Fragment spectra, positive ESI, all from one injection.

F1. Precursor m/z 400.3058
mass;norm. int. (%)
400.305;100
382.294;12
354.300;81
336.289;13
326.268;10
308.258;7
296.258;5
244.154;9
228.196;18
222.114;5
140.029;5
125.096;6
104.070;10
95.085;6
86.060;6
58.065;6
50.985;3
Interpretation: Composition C22H42NO5+; not identified further. Likely class: Carboxylic acids and derivatives. Confidence 0.98. tR 294 s.
Peaks:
  m/z 58.065 C3H8N+
  m/z 86.060 C4H8NO+
  m/z 95.085 C7H11+
  m/z 104.070 C4H10NO2+
  m/z 125.096 C8H13O+
  m/z 228.196 C13H26NO2+
  m/z 244.154 C12H22NO4+
  m/z 296.258 C18H34NO2+
  m/z 308.258 C19H34NO2+ (loss of C3H8O3)
  m/z 326.268 C19H36NO3+ (loss of C3H6O2)
  m/z 336.289 C21H38NO2+ (loss of CH2O2 + H2O)
  m/z 354.300 C21H40NO3+ (loss of CH2O2)
  m/z 382.294 C22H40NO4+ (loss of H2O)
  m/z 400.305 precursor

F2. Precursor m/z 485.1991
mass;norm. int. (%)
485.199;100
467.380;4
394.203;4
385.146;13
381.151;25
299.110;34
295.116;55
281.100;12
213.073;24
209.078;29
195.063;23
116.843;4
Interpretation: Ion C21H34NaO11+, likely [M+Na]+ of C21H34O11; structure open. Likely class: Carboxylic acids and derivatives. Confidence 1.00. tR 294 s.
Ranked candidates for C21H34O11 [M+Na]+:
  COC(=O)CC(C)OC(=O)CC(C)OC(=O)CC(C)OC(=O)CC(C)OC(=O)CC(C)O (in silico): 0.23
  not listed: 0.77
Peaks:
  m/z 195.063 C8H12NaO4+
  m/z 209.078 C9H14NaO4+
  m/z 213.073 C8H14NaO5+
  m/z 281.100 C12H18NaO6+
  m/z 295.116 C13H20NaO6+
  m/z 299.110 C12H20NaO7+
  m/z 381.151 C17H26NaO8+
  m/z 385.146 C16H26NaO9+
  m/z 485.199 precursor

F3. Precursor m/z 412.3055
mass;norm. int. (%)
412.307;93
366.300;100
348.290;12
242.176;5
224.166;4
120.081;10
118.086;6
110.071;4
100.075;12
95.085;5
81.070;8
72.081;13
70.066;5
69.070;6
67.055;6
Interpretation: Ion C23H42NO5+, likely [M+H]+ of C23H41NO5; structure open. Confidence 0.87. tR 307 s.
Peaks:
  m/z 67.055 C5H7+
  m/z 69.070 C5H9+
  m/z 70.066 C4H8N+
  m/z 72.081 C4H10N+
  m/z 81.070 C6H9+
  m/z 95.085 C7H11+
  m/z 100.075 C5H10NO+
  m/z 118.086 C5H12NO2+
  m/z 120.081 C8H10N+
  m/z 242.176 C13H24NO3+
  m/z 348.290 C22H38NO2+ (loss of CH2O2 + H2O)
  m/z 366.300 C22H40NO3+ (loss of CH2O2)
  m/z 412.307 precursor

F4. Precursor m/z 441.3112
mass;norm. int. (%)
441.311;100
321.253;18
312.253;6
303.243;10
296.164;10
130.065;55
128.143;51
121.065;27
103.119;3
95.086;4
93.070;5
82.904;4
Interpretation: Best ion formula, uncertain: C27H41N2O3+. Confidence 0.77. tR 307 s.
Peaks:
  m/z 93.070 C7H9+
  m/z 95.086 C7H11+
  m/z 121.065 C8H9O+
  m/z 128.143 C8H18N+
  m/z 130.065 C9H8N+
  m/z 296.164 C19H22NO2+
  m/z 303.243 C19H31N2O+
  m/z 312.253 C18H34NO3+
  m/z 321.253 C19H33N2O2+
  m/z 441.311 precursor

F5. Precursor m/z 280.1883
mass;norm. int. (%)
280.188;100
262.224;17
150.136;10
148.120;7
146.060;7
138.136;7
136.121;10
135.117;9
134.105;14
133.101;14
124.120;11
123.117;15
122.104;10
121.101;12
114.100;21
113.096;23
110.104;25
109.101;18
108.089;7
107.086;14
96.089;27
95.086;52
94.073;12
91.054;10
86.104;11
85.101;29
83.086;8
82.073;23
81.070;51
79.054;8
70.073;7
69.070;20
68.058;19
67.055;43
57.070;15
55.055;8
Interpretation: Ion C14H27NNaO3+, likely [M+Na]+ of C14H27NO3; structure open. Likely class: Fatty Acyls. This ion alone may not settle the call. Confidence 0.92. tR 312 s.
Peaks:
  m/z 55.055 C4H7+
  m/z 57.070 C4H9+
  m/z 67.055 C5H7+
  m/z 69.070 C5H9+
  m/z 79.054 C6H7+
  m/z 81.070 C6H9+
  m/z 83.086 C6H11+
  m/z 85.101 C6H13+
  m/z 91.054 C7H7+
  m/z 95.086 C7H11+
  m/z 107.086 C8H11+
  m/z 109.101 C8H13+
  m/z 113.096 C7H13O+
  m/z 121.101 C9H13+
  m/z 123.117 C9H15+
  m/z 133.101 C10H13+
  m/z 135.117 C10H15+
  m/z 280.188 precursor

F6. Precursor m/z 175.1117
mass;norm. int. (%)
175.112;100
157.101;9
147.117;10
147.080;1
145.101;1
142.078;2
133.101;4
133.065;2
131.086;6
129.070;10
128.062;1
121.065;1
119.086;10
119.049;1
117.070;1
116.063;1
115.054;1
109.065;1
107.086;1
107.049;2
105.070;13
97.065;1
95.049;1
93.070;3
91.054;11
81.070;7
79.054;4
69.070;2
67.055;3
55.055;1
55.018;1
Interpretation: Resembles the [M+H-H2O]+ spectrum of 3-(2-methylpropyl)-3a,4,5,6-tetrahydro-2-benzofuran-1(3h)-one (CC(C)CC1OC(=O)C2=CCCCC21, m/z 177.1274); the precursor differs by -H2. Ion formula C12H15O+. The formula is firmer than the structure. tR 313 s.
Peaks:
  m/z 55.018 C3H3O+
  m/z 55.055 C4H7+
  m/z 67.055 C5H7+
  m/z 69.070 C5H9+
  m/z 79.054 C6H7+ (loss of C6H8O)
  m/z 81.070 C6H9+ (loss of C6H6O)
  m/z 91.054 C7H7+ (loss of C5H8O)
  m/z 93.070 C7H9+ (loss of C5H6O)
  m/z 95.049 C6H7O+ (loss of C6H8)
  m/z 97.065 C6H9O+ (loss of C6H6)
  m/z 105.070 C8H9+ (loss of C4H6O)
  m/z 107.049 C7H7O+ (loss of C5H8)
  m/z 107.086 C8H11+ (loss of C4H4O)
  m/z 109.065 C7H9O+ (loss of C5H6)
  m/z 115.054 C9H7+ (loss of C3H8O)
  m/z 117.070 C9H9+ (loss of C3H6O)
  m/z 119.049 C8H7O+ (loss of C4H8)
  m/z 119.086 C9H11+ (loss of C3H4O)
  m/z 121.065 C8H9O+ (loss of C4H6)
  m/z 129.070 C10H9+ (loss of C2H6O)
  m/z 131.086 C10H11+ (loss of C2H4O)
  m/z 133.065 C9H9O+ (loss of C3H6)
  m/z 133.101 C10H13+ (loss of C2H2O)
  m/z 142.078 C11H10+•
  m/z 147.080 C10H11O+ (loss of C2H4)
  m/z 147.117 C11H15+ (loss of CO)
  m/z 157.101 C12H13+ (loss of H2O)
  m/z 175.112 precursor

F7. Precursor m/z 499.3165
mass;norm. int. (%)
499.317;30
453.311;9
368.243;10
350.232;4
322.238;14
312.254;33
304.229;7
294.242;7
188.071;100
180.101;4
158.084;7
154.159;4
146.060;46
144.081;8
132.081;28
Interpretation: Ion C29H43N2O5+, likely [M+H]+ of C29H42N2O5; structure open. Confidence 0.92. tR 316 s.
Peaks:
  m/z 132.081 C9H10N+
  m/z 144.081 C10H10N+
  m/z 146.060 C9H8NO+
  m/z 154.159 C10H20N+
  m/z 188.071 C11H10NO2+
  m/z 294.242 C18H32NO2+
  m/z 312.254 C18H34NO3+
  m/z 322.238 C19H32NO3+
  m/z 350.232 C20H32NO4+
  m/z 368.243 C20H34NO5+
  m/z 453.311 C28H41N2O3+ (loss of CH2O2)
  m/z 499.317 precursor

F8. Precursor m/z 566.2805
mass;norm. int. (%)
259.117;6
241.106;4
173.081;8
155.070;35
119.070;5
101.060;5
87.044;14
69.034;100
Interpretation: Ion C25H44NO13+, likely [M+NH4]+ of C25H40O13; structure open. Likely class: Carboxylic acids and derivatives. Confidence 0.99. tR 318 s.
Ranked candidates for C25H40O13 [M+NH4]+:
  COC(=O)CC(C)OC(=O)CC(C)OC(=O)CC(C)OC(=O)CC(C)OC(=O)CC(C)OC(=O)CC(C)O (in silico): 0.20
  not listed: 0.80
Peaks:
  m/z 69.034 C4H5O+
  m/z 87.044 C4H7O2+
  m/z 101.060 C5H9O2+
  m/z 119.070 C5H11O3+
  m/z 155.070 C8H11O3+
  m/z 173.081 C8H13O4+
  m/z 241.106 C12H17O5+
  m/z 259.117 C12H19O6+

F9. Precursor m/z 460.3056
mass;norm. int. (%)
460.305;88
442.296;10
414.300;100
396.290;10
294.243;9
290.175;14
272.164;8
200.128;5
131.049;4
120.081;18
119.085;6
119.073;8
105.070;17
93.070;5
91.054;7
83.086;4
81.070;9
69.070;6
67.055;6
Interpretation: Composition C27H42NO5+; not identified further. Confidence 0.99. tR 319 s.
Peaks:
  m/z 67.055 C5H7+
  m/z 69.070 C5H9+
  m/z 81.070 C6H9+
  m/z 83.086 C6H11+
  m/z 91.054 C7H7+
  m/z 93.070 C7H9+
  m/z 105.070 C8H9+
  m/z 119.085 C9H11+
  m/z 120.081 C8H10N+
  m/z 131.049 C9H7O+
  m/z 200.128 C10H18NO3+
  m/z 272.164 C17H22NO2+
  m/z 290.175 C17H24NO3+
  m/z 294.243 C18H32NO2+
  m/z 396.290 C26H38NO2+ (loss of CH2O2 + H2O)
  m/z 414.300 C26H40NO3+ (loss of CH2O2)
  m/z 442.296 C27H40NO4+ (loss of H2O)
  m/z 460.305 precursor

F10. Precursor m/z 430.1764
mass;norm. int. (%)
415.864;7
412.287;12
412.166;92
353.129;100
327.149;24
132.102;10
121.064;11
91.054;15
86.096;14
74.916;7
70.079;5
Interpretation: Best ion formula, uncertain: C25H24N3O4+. Confidence 0.81. tR 323 s.
Peaks:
  m/z 86.096 C5H12N+
  m/z 91.054 C7H7+
  m/z 121.064 C8H9O+
  m/z 132.102 C6H14NO2+
  m/z 327.149 C22H19N2O+
  m/z 353.129 C23H17N2O2+ (loss of C2H7NO2)
  m/z 412.166 C25H22N3O3+ (loss of H2O)

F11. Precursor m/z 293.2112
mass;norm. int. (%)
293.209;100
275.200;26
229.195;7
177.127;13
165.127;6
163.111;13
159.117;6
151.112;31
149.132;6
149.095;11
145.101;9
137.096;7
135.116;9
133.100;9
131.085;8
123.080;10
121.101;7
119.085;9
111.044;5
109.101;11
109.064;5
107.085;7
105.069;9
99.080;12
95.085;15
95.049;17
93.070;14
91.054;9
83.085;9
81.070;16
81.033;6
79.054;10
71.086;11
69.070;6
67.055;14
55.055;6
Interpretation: No annotation. tR 333 s.

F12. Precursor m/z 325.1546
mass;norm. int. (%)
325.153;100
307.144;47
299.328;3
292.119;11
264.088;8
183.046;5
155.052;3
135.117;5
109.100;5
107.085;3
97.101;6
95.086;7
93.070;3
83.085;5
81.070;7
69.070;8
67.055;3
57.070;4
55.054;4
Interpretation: Best ion formula, uncertain: C19H21N2O3+. Confidence 0.71. tR 378 s.
Peaks:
  m/z 55.054 C4H7+
  m/z 57.070 C4H9+
  m/z 67.055 C5H7+
  m/z 69.070 C5H9+
  m/z 81.070 C6H9+
  m/z 83.085 C6H11+
  m/z 93.070 C7H9+
  m/z 95.086 C7H11+
  m/z 97.101 C7H13+
  m/z 107.085 C8H11+
  m/z 109.100 C8H13+
  m/z 135.117 C10H15+
  m/z 307.144 C19H19N2O2+ (loss of H2O)
  m/z 325.153 precursor

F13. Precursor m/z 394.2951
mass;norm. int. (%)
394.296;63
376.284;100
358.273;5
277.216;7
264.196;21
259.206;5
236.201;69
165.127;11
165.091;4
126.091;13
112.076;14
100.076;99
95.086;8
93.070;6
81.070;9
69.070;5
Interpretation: Composition C23H40NO4+; not identified further. Confidence 0.97. tR 381 s.
Peaks:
  m/z 69.070 C5H9+
  m/z 81.070 C6H9+
  m/z 93.070 C7H9+
  m/z 95.086 C7H11+
  m/z 100.076 C5H10NO+
  m/z 112.076 C6H10NO+
  m/z 126.091 C7H12NO+
  m/z 165.091 C10H13O2+
  m/z 165.127 C11H17O+
  m/z 236.201 C15H26NO+
  m/z 259.206 C18H27O+
  m/z 264.196 C16H26NO2+
  m/z 277.216 C18H29O2+
  m/z 358.273 C23H36NO2+ (loss of 2 H2O)
  m/z 376.284 C23H38NO3+ (loss of H2O)
  m/z 394.296 precursor

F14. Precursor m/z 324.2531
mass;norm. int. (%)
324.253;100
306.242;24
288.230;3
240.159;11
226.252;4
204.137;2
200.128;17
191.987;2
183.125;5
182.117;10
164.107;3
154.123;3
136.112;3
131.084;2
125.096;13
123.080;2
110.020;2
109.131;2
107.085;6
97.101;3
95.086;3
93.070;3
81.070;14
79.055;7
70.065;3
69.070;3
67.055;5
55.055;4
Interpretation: Composition C19H34NO3+; not identified further. Confidence 0.98. tR 385 s.
Peaks:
  m/z 55.055 C4H7+
  m/z 67.055 C5H7+
  m/z 69.070 C5H9+
  m/z 70.065 C4H8N+
  m/z 79.055 C6H7+
  m/z 81.070 C6H9+
  m/z 93.070 C7H9+
  m/z 95.086 C7H11+
  m/z 97.101 C7H13+
  m/z 107.085 C8H11+
  m/z 123.080 C8H11O+
  m/z 125.096 C8H13O+
  m/z 136.112 C9H14N+
  m/z 154.123 C9H16NO+
  m/z 164.107 C10H14NO+
  m/z 182.117 C10H16NO2+
  m/z 200.128 C10H18NO3+
  m/z 226.252 C15H32N+ (loss of C4H2O3)
  m/z 240.159 C13H22NO3+ (loss of C6H12)
  m/z 306.242 C19H32NO2+ (loss of H2O)
  m/z 324.253 precursor

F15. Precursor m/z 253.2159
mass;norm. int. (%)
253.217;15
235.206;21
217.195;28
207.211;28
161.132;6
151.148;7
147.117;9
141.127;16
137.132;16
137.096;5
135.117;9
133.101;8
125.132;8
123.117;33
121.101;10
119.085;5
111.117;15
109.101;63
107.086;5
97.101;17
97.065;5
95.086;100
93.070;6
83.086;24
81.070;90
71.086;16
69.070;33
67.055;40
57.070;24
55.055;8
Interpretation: Level 3: related to the [M+H-2H2O]+ ion of 8-hydroxy-8-(3-octyloxiran-2-yl)octanoic acid, CCCCCCCCC1OC1C(O)CCCCCCC(=O)O, with -C2H2 (-26.0157 Da). Ion formula C16H29O2+. The link is tentative. tR 394 s.
Peaks:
  m/z 55.055 C4H7+
  m/z 57.070 C4H9+
  m/z 67.055 C5H7+
  m/z 69.070 C5H9+
  m/z 71.086 C5H11+
  m/z 81.070 C6H9+
  m/z 83.086 C6H11+
  m/z 93.070 C7H9+
  m/z 95.086 C7H11+
  m/z 97.065 C6H9O+
  m/z 97.101 C7H13+
  m/z 107.086 C8H11+
  m/z 109.101 C8H13+
  m/z 111.117 C8H15+
  m/z 119.085 C9H11+
  m/z 121.101 C9H13+
  m/z 123.117 C9H15+
  m/z 125.132 C9H17+
  m/z 133.101 C10H13+
  m/z 135.117 C10H15+
  m/z 137.096 C9H13O+
  m/z 137.132 C10H17+
  m/z 141.127 C9H17O+
  m/z 151.148 C11H19+
  m/z 207.211 C15H27+ (loss of CH2O2)
  m/z 217.195 C16H25+ (loss of 2 H2O)
  m/z 235.206 C16H27O+ (loss of H2O)
  m/z 253.217 precursor

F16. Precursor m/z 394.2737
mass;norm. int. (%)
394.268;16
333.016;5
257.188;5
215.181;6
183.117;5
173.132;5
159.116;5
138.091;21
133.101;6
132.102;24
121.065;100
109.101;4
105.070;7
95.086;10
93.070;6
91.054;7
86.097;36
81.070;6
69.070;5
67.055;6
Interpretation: Level 3: related to FA 18:3 amide of tyramine, with -H4 (-4.0313 Da). So [M+H]+ of C26H35NO2. The scaffold is a hypothesis. tR 403 s.
Peaks:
  m/z 67.055 C5H7+
  m/z 69.070 C5H9+
  m/z 81.070 C6H9+
  m/z 91.054 C7H7+
  m/z 93.070 C7H9+
  m/z 95.086 C7H11+
  m/z 105.070 C8H9+
  m/z 109.101 C8H13+
  m/z 121.065 C8H9O+
  m/z 133.101 C10H13+
  m/z 138.091 C8H12NO+
  m/z 159.116 C12H15+
  m/z 173.132 C13H17+

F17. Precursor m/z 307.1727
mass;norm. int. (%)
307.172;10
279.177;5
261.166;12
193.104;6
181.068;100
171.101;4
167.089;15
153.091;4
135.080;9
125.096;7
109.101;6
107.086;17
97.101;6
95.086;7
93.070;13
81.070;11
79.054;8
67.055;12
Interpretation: Composition C18H27O2S+; not identified further. Likely class: Organooxygen compounds. Confidence 0.96. tR 405 s.
Peaks:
  m/z 67.055 C5H7+
  m/z 79.054 C6H7+
  m/z 81.070 C6H9+
  m/z 93.070 C7H9+
  m/z 95.086 C7H11+
  m/z 97.101 C7H13+
  m/z 107.086 C8H11+
  m/z 109.101 C8H13+
  m/z 125.096 C8H13O+
  m/z 135.080 C9H11O+
  m/z 153.091 C9H13O2+
  m/z 167.089 C10H15S+
  m/z 181.068 C10H13OS+
  m/z 193.104 C12H17S+
  m/z 279.177 C17H27OS+ (loss of CO)
  m/z 307.172 precursor

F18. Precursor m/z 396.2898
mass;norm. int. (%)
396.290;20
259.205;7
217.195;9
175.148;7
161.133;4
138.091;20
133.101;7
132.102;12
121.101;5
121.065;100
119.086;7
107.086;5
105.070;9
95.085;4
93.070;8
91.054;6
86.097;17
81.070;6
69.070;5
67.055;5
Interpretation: Ion C26H38NO2+, likely [M+H]+ of C26H37NO2; structure open. Likely class: Phenols. Confidence 0.92. tR 423 s.
Peaks:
  m/z 67.055 C5H7+
  m/z 69.070 C5H9+
  m/z 81.070 C6H9+
  m/z 86.097 C5H12N+
  m/z 91.054 C7H7+
  m/z 93.070 C7H9+
  m/z 95.085 C7H11+
  m/z 105.070 C8H9+
  m/z 107.086 C8H11+
  m/z 119.086 C9H11+
  m/z 121.065 C8H9O+
  m/z 121.101 C9H13+
  m/z 132.102 C6H14NO2+
  m/z 133.101 C10H13+
  m/z 138.091 C8H12NO+
  m/z 161.133 C12H17+
  m/z 175.148 C13H19+
  m/z 217.195 C16H25+
  m/z 259.205 C18H27O+
  m/z 396.290 precursor

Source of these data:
Source given for the study: environmental samples
Acquired on: Q Exactive
Method: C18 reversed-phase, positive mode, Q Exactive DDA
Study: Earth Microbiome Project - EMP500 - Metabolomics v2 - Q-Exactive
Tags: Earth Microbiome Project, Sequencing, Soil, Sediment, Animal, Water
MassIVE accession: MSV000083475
